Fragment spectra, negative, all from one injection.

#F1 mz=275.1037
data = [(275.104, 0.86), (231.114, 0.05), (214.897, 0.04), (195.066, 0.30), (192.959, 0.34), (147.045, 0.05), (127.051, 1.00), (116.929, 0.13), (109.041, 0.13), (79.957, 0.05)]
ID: Ion C14H15N2O4-, likely [M-H]- of C14H16N2O4; structure open. Class: Carboxylic acids and derivatives.
Possible structures for C14H16N2O4 [M-H]- (probability): N-(2,6-dioxopiperidin-3-yl)-3-(2-hydroxyphenyl)propanamide, O=C1CCC(NC(=O)CCc2ccccc2O)C(=O)N1 0.09; N-(2,6-dioxopiperidin-3-yl)-2-(4-methoxyphenyl)acetamide, COc1ccc(CC(=O)NC2CCC(=O)NC2=O)cc1 0.06; N-(2,6-dioxopiperidin-3-yl)-2-(3-methoxyphenyl)acetamide, COc1cccc(CC(=O)NC2CCC(=O)NC2=O)c1 0.03; other 0.82
Fragment ions: 275.104 C14H15N2O4- (precursor); 231.114 C13H15N2O2-; 195.066 C10H11O4-; 147.045 C9H7O2-; 127.051 C5H7N2O2-; 109.041 C5H5N2O-

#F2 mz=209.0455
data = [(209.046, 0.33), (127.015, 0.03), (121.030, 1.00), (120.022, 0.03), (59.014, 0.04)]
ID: Composition C10H9O5-; not identified further. Class: Benzene and substituted derivatives.
Fragment ions: 209.046 C10H9O5- (precursor); 121.030 C7H5O2-; 59.014 C2H3O2-

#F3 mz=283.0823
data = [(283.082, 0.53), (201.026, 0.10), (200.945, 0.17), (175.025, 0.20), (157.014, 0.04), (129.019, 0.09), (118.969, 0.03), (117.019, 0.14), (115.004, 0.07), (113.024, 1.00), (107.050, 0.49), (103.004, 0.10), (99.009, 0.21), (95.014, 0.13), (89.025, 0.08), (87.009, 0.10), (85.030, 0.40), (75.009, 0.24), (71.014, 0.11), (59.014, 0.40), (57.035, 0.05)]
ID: P-cresol glucuronide, C13H16O7, [M-H]-, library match (level 2). SMILES c1cc(OC2OC(C(=O)O)C(O)C(O)C2O)ccc1C Isomers are not excluded. (Organic oxygen compounds / Organooxygen compounds).
Fragment ions: 283.082 C13H15O7- (precursor); 175.025 C6H7O6-; 157.014 C6H5O5-; 129.019 C5H5O4-; 117.019 C4H5O4-; 115.004 C4H3O4-; 113.024 C5H5O3-; 107.050 C7H7O-; 103.004 C3H3O4-; 99.009 C4H3O3-; 95.014 C5H3O2-; 89.025 C3H5O3-; 87.009 C3H3O3-; 85.030 C4H5O2-; 75.009 C2H3O3-; 71.014 C3H3O2-; 59.014 C2H3O2-; 57.035 C3H5O-

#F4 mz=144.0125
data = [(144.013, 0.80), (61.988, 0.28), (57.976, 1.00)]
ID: Composition C5H6NO2S-; not identified further.
Fragment ions: 144.013 C5H6NO2S- (precursor); 57.976 CNS-

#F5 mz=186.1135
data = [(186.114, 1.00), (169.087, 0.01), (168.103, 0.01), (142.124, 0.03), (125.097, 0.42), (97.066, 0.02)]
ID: Composition C9H16NO3-; not identified further. Class: Fatty Acyls.
Fragment ions: 186.114 C9H16NO3- (precursor); 142.124 C8H16NO-; 125.097 C8H13O-; 97.066 C6H9O-

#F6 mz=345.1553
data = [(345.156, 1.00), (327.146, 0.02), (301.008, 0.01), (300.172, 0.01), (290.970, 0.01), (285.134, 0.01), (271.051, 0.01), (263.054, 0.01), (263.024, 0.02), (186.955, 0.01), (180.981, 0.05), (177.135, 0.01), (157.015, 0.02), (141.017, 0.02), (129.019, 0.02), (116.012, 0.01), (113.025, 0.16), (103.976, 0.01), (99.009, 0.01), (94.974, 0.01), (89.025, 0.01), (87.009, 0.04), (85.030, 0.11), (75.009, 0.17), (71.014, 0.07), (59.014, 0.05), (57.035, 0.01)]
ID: Ion C16H25O8-, likely [M-H]- of C16H26O8; structure open.
Fragment ions: 345.156 C16H25O8- (precursor); 327.146 C16H23O7-; 285.134 C14H21O6-; 157.015 C6H5O5-; 129.019 C5H5O4-; 113.025 C5H5O3-; 99.009 C4H3O3-; 89.025 C3H5O3-; 87.009 C3H3O3-; 85.030 C4H5O2-; 75.009 C2H3O3-; 71.014 C3H3O2-; 59.014 C2H3O2-; 57.035 C3H5O-

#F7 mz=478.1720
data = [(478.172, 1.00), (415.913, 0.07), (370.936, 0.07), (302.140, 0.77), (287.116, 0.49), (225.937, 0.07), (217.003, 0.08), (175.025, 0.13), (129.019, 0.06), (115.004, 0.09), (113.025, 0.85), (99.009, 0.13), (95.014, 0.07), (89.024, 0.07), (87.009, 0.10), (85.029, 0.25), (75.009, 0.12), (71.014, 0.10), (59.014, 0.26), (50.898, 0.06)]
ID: Ion C23H28NO10-, likely [M-H]- of C23H29NO10; structure open.
Fragment ions: 478.172 C23H28NO10- (precursor); 302.140 C17H20NO4-; 287.116 C16H17NO4-•; 175.025 C6H7O6-; 129.019 C5H5O4-; 115.004 C4H3O4-; 113.025 C5H5O3-; 99.009 C4H3O3-; 95.014 C5H3O2-; 89.024 C3H5O3-; 87.009 C3H3O3-; 85.029 C4H5O2-; 75.009 C2H3O3-; 71.014 C3H3O2-; 59.014 C2H3O2-

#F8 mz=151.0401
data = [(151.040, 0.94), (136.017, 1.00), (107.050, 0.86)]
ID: Composition C8H7O3-; not identified further.
Fragment ions: 151.040 C8H7O3- (precursor); 136.017 C7H4O3-•; 107.050 C7H7O-

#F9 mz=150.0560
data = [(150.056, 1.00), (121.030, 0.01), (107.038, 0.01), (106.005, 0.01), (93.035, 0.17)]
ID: Ion C8H8NO2-, likely [M-H]- of C8H9NO2; structure open.
Fragment ions: 150.056 C8H8NO2- (precursor); 121.030 C7H5O2-; 93.035 C6H5O-

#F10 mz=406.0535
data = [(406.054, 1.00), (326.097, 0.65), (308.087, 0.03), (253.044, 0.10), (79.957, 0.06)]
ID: Ion C17H16N3O5S2-, likely [M-H]- of C17H17N3O5S2; structure open.
Possible structures for C17H17N3O5S2 [M-H]- (probability): O=S1c2cc(OS(=O)(=O)O)ccc2N=C(N2CCNCC2)c2ccccc21 (in silico) 0.10; other 0.90
Fragment ions: 406.054 C17H16N3O5S2- (precursor); 326.097 C17H16N3O2S-; 308.087 C17H14N3OS-; 253.044 C14H9N2OS-

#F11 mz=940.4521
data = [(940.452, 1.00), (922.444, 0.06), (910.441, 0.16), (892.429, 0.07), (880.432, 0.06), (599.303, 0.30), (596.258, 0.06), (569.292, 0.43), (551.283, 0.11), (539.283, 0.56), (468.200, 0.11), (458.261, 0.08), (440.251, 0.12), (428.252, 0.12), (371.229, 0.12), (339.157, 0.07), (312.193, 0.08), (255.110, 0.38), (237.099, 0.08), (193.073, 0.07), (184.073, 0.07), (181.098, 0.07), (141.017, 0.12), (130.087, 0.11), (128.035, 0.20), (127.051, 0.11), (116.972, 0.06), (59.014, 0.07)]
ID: Composition C43H62N11O13-; not identified further.
Fragment ions: 940.452 C43H62N11O13- (precursor); 922.444 C43H60N11O12-; 910.441 C42H60N11O12-; 880.432 C41H58N11O11-; 312.193 C15H26N3O4-; 193.073 C8H9N4O2-; 184.073 C7H10N3O3-; 181.098 C9H13N2O2-; 130.087 C6H12NO2-; 128.035 C5H6NO3-; 127.051 C5H7N2O2-; 59.014 C2H3O2-

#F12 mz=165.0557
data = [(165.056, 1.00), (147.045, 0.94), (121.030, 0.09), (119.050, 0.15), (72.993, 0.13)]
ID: Putatively 3-phenyllactic acid (C9H10O3, [M-H]-): O=C(O)C(O)Cc1ccccc1 Could also be Tropic acid (O=C(O)C(CO)c1ccccc1). Class: Phenylpropanoic acids.
Fragment ions: 165.056 C9H9O3- (precursor); 147.045 C9H7O2-; 119.050 C8H7O-; 72.993 C2HO3-

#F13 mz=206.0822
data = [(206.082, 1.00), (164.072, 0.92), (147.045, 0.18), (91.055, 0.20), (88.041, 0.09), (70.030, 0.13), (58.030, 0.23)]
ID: Neutral formula C11H13NO3 ([M-H]-); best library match N-acetylphenylalanine, SMILES CC(=O)NC(Cc1ccccc1)C(=O)O. A positional isomer or stereoisomer could give the same spectrum. (Organic acids and derivatives / Carboxylic acids and derivatives).
Fragment ions: 206.082 C11H12NO3- (precursor); 164.072 C9H10NO2-; 147.045 C9H7O2- (piece *C(Cc1ccccc1)C(=O)O); 91.055 C7H7- (piece *Cc1ccccc1); 70.030 C3H4NO-; 58.030 C2H4NO-

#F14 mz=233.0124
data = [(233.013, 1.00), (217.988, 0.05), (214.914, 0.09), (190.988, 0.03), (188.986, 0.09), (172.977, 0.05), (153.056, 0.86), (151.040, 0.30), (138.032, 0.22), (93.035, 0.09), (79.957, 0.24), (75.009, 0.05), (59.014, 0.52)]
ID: Ion C8H9O6S-, likely [M-H]- of C8H10O6S; structure open. Class: Organic sulfuric acids and derivatives.
Possible structures for C8H10O6S [M-H]- (probability): vanillyl alcohol 4-sulfate, COc1cc(CO)ccc1OS(=O)(=O)O 0.30; (2,6-dimethoxyphenyl)oxidanesulfonic acid, COc1cccc(OC)c1OS(=O)(=O)O 0.04; COc1ccc(CO)cc1OS(=O)(=O)O (in silico) 0.03; other 0.63
Fragment ions: 233.013 C8H9O6S- (precursor); 188.986 C6H5O5S-; 153.056 C8H9O3-; 151.040 C8H7O3-; 138.032 C7H6O3-•; 93.035 C6H5O-; 75.009 C2H3O3-; 59.014 C2H3O2-

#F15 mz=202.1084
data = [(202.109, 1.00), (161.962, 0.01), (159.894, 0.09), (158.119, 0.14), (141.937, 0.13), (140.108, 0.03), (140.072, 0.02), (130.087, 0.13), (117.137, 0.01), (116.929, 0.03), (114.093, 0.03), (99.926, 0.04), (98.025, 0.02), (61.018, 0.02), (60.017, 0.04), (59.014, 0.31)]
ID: Composition C9H16NO4-; not identified further.
Fragment ions: 202.109 C9H16NO4- (precursor); 158.119 C8H16NO2-; 140.108 C8H14NO-; 140.072 C7H10NO2-; 130.087 C6H12NO2-; 114.093 C6H12NO-; 98.025 C4H4NO2-; 59.014 C2H3O2-

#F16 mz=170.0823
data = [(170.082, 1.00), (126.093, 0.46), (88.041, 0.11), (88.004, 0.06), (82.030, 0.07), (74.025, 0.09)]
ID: Ion C8H12NO3-, likely [M-H]- of C8H13NO3; structure open.
Possible structures for C8H13NO3 [M-H]- (probability): 5-oxo-3-propan-2-ylpyrrolidine-2-carboxylic acid, CC(C)C1CC(=O)NC1C(=O)O 0.05; 2-oxo-4-propan-2-ylpyrrolidine-3-carboxylic acid, CC(C)C1CNC(=O)C1C(=O)O 0.04; CC(CC1CNC(=O)C1)C(=O)O (in silico) 0.04; other 0.87
Fragment ions: 170.082 C8H12NO3- (precursor); 126.093 C7H12NO-; 88.041 C3H6NO2-; 88.004 C2H2NO3-; 82.030 C4H4NO-; 74.025 C2H4NO2-

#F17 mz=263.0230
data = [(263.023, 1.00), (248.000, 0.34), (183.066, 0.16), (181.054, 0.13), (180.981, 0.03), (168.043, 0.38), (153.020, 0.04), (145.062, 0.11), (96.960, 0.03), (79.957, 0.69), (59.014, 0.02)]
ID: Ion C9H11O7S-, likely [M-H]- of C9H12O7S; structure open. Class: Organic sulfuric acids and derivatives.
Possible structures for C9H12O7S [M-H]- (probability): (3,4,5-trimethoxyphenyl) hydrogen sulfate, COc1cc(OS(=O)(=O)O)cc(OC)c1OC (in silico) 0.11; other 0.89
Fragment ions: 263.023 C9H11O7S- (precursor); 248.000 C8H8O7S-•; 183.066 C9H11O4-; 180.981 C4H5O6S-; 168.043 C8H8O4-•; 153.020 C7H5O4-

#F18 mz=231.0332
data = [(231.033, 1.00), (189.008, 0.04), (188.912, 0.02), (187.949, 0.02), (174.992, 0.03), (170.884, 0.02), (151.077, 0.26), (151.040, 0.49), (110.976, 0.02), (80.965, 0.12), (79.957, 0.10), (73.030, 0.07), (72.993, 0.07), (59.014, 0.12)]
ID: Ion C9H11O5S-, likely [M-H]- of C9H12O5S; structure open.
Possible structures for C9H12O5S [M-H]- (probability): (3-hydroxy-2,4,5-trimethylphenyl) hydrogen sulfate, Cc1cc(OS(=O)(=O)O)c(C)c(O)c1C 0.14; other 0.86
Fragment ions: 231.033 C9H11O5S- (precursor); 151.077 C9H11O2-; 151.040 C8H7O3-; 110.976 CH3O4S-; 80.965 HO3S-; 73.030 C3H5O2-; 72.993 C2HO3-; 59.014 C2H3O2-

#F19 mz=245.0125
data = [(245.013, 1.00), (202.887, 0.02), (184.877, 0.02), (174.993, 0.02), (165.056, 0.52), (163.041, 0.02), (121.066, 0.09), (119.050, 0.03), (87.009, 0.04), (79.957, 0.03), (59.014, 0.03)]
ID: Ion C9H9O6S-, likely [M-H]- of C9H10O6S; structure open.
Possible structures for C9H10O6S [M-H]- (probability): 2-[4-(sulfooxy)phenyl]propanoic acid, CC(C(=O)O)c1ccc(OS(=O)(=O)O)cc1 0.13; 3-[4-(sulfooxy)phenyl]propanoic acid, O=C(O)CCc1ccc(OS(=O)(=O)O)cc1 0.12; 3-(3-Hydroxyphenyl)propionic acid sulfate, O=C(O)CCc1cccc(OS(=O)(=O)O)c1 0.11; other 0.64
Fragment ions: 245.013 C9H9O6S- (precursor); 165.056 C9H9O3-; 163.041 C9H7O3-; 121.066 C8H9O-; 119.050 C8H7O-; 87.009 C3H3O3-; 59.014 C2H3O2-

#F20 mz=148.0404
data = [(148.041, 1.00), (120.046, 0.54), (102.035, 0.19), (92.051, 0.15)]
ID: Composition C8H6NO2-; not identified further.
Fragment ions: 148.041 C8H6NO2- (precursor); 120.046 C7H6NO-; 102.035 C7H4N-; 92.051 C6H6N-

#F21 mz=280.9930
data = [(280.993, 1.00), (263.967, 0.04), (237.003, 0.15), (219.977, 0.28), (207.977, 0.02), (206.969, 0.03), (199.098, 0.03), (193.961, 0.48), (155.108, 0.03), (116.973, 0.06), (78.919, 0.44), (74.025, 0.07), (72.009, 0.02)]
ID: Composition C11H10BrN2O2-; not identified further. Class: Indoles and derivatives.
Fragment ions: 280.993 C11H10BrN2O2- (precursor); 263.967 C11H7BrNO2-; 237.003 C10H10BrN2-; 219.977 C10H7BrN-; 207.977 C9H7BrN-; 193.961 C8H5BrN-; 78.919 Br-; 74.025 C2H4NO2-; 72.009 C2H2NO2-

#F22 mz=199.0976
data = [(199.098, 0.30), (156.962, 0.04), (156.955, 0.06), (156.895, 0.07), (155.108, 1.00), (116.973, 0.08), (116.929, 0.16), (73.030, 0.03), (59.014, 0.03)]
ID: Ion C10H15O4-, likely [M-H]- of C10H16O4; structure open.
Possible structures for C10H16O4 [M-H]- (probability): 2,7-dimethyloct-4-enedioic acid, CC(CC=CCC(C)C(=O)O)C(=O)O 0.10; 2,6R-Dimethyl-2E-octen-1,8-dioic acid, CC(=CCCC(C)CC(=O)O)C(=O)O 0.07; other 0.83
Fragment ions: 199.098 C10H15O4- (precursor); 155.108 C9H15O2-
